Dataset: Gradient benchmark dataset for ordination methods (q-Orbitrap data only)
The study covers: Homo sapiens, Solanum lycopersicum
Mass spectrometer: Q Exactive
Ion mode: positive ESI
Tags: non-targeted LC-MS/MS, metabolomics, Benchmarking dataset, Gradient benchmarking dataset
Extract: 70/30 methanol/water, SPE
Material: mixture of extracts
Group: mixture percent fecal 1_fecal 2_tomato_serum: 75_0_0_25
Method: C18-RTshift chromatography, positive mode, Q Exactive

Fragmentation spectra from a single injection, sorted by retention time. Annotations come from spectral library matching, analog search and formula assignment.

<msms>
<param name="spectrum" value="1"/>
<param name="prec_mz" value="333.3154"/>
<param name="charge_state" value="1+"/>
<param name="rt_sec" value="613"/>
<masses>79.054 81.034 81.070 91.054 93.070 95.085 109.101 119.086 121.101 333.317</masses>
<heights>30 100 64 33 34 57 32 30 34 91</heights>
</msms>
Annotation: Not annotated.

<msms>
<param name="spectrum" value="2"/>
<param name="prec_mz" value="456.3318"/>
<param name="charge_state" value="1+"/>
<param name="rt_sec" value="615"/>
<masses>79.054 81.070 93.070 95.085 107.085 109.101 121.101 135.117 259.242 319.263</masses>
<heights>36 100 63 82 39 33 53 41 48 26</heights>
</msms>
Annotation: Ion formula C25H46NO6+; adduct and structure open. Estimated probability 0.98.
Fragment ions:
- 79.054 C6H7+
- 81.070 C6H9+
- 93.070 C7H9+
- 95.085 C7H11+
- 107.085 C8H11+
- 109.101 C8H13+
- 259.242 C19H31+
- 319.263 C21H35O2+

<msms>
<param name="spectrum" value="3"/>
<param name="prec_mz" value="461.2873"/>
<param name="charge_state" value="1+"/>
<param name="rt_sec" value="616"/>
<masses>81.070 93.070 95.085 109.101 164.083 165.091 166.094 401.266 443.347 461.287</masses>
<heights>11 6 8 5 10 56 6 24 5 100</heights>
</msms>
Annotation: Ion C25H42NaO6+, likely [M+Na]+ of C25H42O6; structure open. Another ion of the same compound would help confirm this. Estimated probability 0.91.
Fragment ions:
- 81.070 C6H9+
- 93.070 C7H9+
- 95.085 C7H11+
- 109.101 C8H13+
- 164.083 C10H12O2+•
- 165.091 C10H13O2+
- 401.266 C23H38NaO4+ loss of C2H4O2
- 461.287 C25H42NaO6+ precursor

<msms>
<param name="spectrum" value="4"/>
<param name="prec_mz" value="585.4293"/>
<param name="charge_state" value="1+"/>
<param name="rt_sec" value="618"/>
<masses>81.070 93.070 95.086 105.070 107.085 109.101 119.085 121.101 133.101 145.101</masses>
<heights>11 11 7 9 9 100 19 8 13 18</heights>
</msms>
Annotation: Level 3: C40H56O3 | [M+H]+ | Antheraxanthin or isomer | CC(C=CC=C(C)C=CC1=C(C)CC(O)CC1(C)C)=CC=CC=C(C)C=CC=C(C)C=CC12OC1(C)CC(O)CC2(C)C.
Fragment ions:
- 93.070 C7H9+
- 95.086 C7H11+
- 105.070 C8H9+
- 107.085 C8H11+
- 109.101 C8H13+
- 119.085 C9H11+
- 145.101 C11H13+

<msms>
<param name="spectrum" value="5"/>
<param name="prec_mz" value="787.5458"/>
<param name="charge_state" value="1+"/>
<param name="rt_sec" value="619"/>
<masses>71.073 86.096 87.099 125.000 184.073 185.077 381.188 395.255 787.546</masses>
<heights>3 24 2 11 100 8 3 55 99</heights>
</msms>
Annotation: Not annotated.

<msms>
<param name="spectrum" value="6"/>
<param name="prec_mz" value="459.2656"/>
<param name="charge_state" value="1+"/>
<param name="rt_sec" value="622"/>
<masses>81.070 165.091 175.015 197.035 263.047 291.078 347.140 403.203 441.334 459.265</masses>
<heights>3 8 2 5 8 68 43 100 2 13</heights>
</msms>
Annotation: Tentative composition C27H40O4P+. Estimated probability 0.54.
Fragment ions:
- 197.035 C9H10O3P+
- 263.047 C13H12O4P+
- 291.078 C15H16O4P+
- 347.140 C19H24O4P+
- 403.203 C23H32O4P+ loss of C4H8
- 459.265 C27H40O4P+ precursor

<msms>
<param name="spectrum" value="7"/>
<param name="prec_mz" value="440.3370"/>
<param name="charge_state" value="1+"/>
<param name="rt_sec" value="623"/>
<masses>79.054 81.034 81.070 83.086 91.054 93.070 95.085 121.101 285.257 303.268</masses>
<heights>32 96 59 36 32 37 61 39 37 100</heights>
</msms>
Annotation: Ion C25H46NO5+, likely [M+NH4]+ of C25H42O5; structure open. Class: Fatty Acyls. Estimated probability 0.98.
Fragment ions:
- 79.054 C6H7+
- 81.034 C5H5O+
- 81.070 C6H9+
- 83.086 C6H11+
- 91.054 C7H7+
- 93.070 C7H9+
- 95.085 C7H11+
- 303.268 C21H35O+

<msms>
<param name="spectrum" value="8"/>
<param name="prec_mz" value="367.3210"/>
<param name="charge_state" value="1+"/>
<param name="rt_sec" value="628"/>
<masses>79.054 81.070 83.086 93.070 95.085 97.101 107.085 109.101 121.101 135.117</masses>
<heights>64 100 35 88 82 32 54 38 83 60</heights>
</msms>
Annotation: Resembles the [M+H-H2O]+ spectrum of Avocadene 1-acetate (C=CCCCCCCCCCCCC(O)CC(O)COC(C)=O, m/z 311.2581); the precursor differs by +C4H8. That gives C23H43O3+. Probably C4H8 more (longer chain); the site is not known. The scaffold is a hypothesis.
Fragment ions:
- 79.054 C6H7+
- 81.070 C6H9+
- 83.086 C6H11+
- 93.070 C7H9+
- 95.085 C7H11+
- 97.101 C7H13+
- 107.085 C8H11+
- 109.101 C8H13+

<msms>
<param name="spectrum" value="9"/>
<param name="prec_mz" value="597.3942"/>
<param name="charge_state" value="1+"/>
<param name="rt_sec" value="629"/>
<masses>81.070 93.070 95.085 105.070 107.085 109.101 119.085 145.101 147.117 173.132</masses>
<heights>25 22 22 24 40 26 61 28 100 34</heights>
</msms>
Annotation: Ion formula C40H53O4+; adduct and structure open. Estimated probability 1.00.
Fragment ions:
- 81.070 C6H9+
- 93.070 C7H9+
- 95.085 C7H11+
- 105.070 C8H9+
- 107.085 C8H11+
- 109.101 C8H13+
- 119.085 C9H11+
- 145.101 C11H13+
- 147.117 C11H15+
- 173.132 C13H17+

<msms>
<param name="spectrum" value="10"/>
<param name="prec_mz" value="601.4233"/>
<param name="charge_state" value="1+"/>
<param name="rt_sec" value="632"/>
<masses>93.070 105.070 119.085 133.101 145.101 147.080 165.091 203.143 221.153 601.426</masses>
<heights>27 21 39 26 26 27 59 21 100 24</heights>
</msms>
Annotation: Ion formula C40H57O4+; adduct and structure open. Estimated probability 1.00.
Fragment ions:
- 93.070 C7H9+
- 105.070 C8H9+
- 119.085 C9H11+
- 145.101 C11H13+
- 147.080 C10H11O+
- 165.091 C10H13O2+
- 203.143 C14H19O+
- 221.153 C14H21O2+
- 601.426 C40H57O4+ precursor

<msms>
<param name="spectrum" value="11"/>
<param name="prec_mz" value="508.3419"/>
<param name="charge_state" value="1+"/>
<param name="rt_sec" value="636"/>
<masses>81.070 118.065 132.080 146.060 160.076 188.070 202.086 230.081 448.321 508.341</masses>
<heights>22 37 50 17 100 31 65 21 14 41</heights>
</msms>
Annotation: Tentative composition C32H46NO4+. Estimated probability 0.69.
Fragment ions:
- 81.070 C6H9+
- 118.065 C8H8N+
- 132.080 C9H10N+
- 146.060 C9H8NO+
- 160.076 C10H10NO+
- 188.070 C11H10NO2+
- 202.086 C12H12NO2+
- 230.081 C13H12NO3+
- 448.321 C30H42NO2+ loss of C2H4O2
- 508.341 C32H46NO4+ precursor

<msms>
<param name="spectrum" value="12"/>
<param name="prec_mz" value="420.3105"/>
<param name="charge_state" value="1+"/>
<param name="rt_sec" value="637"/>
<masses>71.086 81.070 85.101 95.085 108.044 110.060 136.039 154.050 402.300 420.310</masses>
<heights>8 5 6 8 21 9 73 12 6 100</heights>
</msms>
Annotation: Ion formula C25H42NO4+; adduct and structure open. Estimated probability 1.00.
Fragment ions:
- 71.086 C5H11+
- 81.070 C6H9+
- 85.101 C6H13+
- 95.085 C7H11+
- 108.044 C6H6NO+
- 110.060 C6H8NO+
- 136.039 C7H6NO2+
- 154.050 C7H8NO3+
- 402.300 C25H40NO3+ loss of H2O
- 420.310 C25H42NO4+ precursor

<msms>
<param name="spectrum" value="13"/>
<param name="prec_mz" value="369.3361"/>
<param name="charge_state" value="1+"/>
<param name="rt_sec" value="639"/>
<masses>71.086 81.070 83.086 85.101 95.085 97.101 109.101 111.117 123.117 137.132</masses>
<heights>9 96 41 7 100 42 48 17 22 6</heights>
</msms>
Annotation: Ion formula C23H45O3+; adduct and structure open. Estimated probability 1.00.
Fragment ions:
- 71.086 C5H11+
- 81.070 C6H9+
- 83.086 C6H11+
- 85.101 C6H13+
- 95.085 C7H11+
- 97.101 C7H13+
- 109.101 C8H13+
- 111.117 C8H15+
- 137.132 C10H17+

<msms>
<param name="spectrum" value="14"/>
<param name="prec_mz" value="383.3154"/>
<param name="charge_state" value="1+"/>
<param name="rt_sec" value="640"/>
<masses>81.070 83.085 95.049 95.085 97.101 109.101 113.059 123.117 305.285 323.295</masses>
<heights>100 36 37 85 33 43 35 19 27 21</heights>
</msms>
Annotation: Ion C23H43O4+, likely [M+H]+ of C23H42O4; structure open. Estimated probability 0.71.
Possible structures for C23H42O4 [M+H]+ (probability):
- [(E)-2-hydroxy-4-oxohenicos-5-enyl] acetate, CCCCCCCCCCCCCCCC=CC(=O)CC(O)COC(C)=O 0.11
- not listed 0.89
Fragment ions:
- 81.070 C6H9+
- 83.085 C6H11+
- 95.049 C6H7O+
- 95.085 C7H11+
- 97.101 C7H13+
- 109.101 C8H13+
- 113.059 C6H9O2+
- 305.285 C21H37O+ loss of C2H6O3
- 323.295 C21H39O2+ loss of C2H4O2

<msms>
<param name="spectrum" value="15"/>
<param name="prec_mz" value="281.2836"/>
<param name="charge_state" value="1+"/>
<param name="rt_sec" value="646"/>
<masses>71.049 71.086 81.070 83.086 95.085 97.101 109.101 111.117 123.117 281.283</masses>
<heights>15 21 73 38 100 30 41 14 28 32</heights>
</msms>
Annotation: Ion formula C19H37O+; adduct and structure open. Estimated probability 1.00.
Fragment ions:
- 71.049 C4H7O+
- 71.086 C5H11+
- 81.070 C6H9+
- 83.086 C6H11+
- 95.085 C7H11+
- 97.101 C7H13+
- 109.101 C8H13+
- 111.117 C8H15+
- 281.283 C19H37O+ precursor

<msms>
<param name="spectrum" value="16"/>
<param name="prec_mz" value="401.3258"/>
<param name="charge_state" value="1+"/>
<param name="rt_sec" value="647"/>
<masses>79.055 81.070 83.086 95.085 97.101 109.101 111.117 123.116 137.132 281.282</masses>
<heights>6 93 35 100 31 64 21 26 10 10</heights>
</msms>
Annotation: Ion C23H45O5+, likely [M+H]+ of C23H44O5; structure open. Estimated probability 0.93.
Fragment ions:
- 79.055 C6H7+
- 81.070 C6H9+
- 83.086 C6H11+
- 95.085 C7H11+
- 97.101 C7H13+
- 109.101 C8H13+
- 111.117 C8H15+
- 137.132 C10H17+

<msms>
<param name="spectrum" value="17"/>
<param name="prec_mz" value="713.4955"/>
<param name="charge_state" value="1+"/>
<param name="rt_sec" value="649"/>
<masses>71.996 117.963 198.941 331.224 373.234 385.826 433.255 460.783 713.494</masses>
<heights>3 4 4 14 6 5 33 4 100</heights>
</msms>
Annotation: Unknown.

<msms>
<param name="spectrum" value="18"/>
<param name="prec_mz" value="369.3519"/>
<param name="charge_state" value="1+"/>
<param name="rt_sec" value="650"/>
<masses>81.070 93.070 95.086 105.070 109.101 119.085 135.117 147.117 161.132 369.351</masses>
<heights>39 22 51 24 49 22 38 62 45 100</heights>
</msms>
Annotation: Ion formula C27H45+; adduct and structure open. Class: Steroids and steroid derivatives. Estimated probability 1.00.
Fragment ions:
- 81.070 C6H9+
- 93.070 C7H9+
- 95.086 C7H11+
- 105.070 C8H9+
- 109.101 C8H13+
- 119.085 C9H11+
- 147.117 C11H15+
- 161.132 C12H17+
- 369.351 C27H45+ precursor

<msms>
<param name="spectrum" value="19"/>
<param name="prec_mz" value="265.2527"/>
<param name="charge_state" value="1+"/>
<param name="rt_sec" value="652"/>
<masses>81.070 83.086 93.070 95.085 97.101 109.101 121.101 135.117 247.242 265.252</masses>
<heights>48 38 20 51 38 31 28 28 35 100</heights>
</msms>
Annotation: [M+H-H2O]+ of FA 18:1, C18H34O2; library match, given at the level the spectrum supports.
Fragment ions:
- 81.070 C6H9+
- 83.086 C6H11+
- 93.070 C7H9+
- 95.085 C7H11+
- 97.101 C7H13+
- 109.101 C8H13+
- 247.242 C18H31+ loss of H2O
- 265.252 C18H33O+ precursor

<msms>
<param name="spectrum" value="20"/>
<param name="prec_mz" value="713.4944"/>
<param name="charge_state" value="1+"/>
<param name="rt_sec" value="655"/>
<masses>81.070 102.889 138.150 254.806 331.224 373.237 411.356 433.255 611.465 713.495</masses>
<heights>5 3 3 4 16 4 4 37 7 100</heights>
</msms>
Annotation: No confident match or formula.
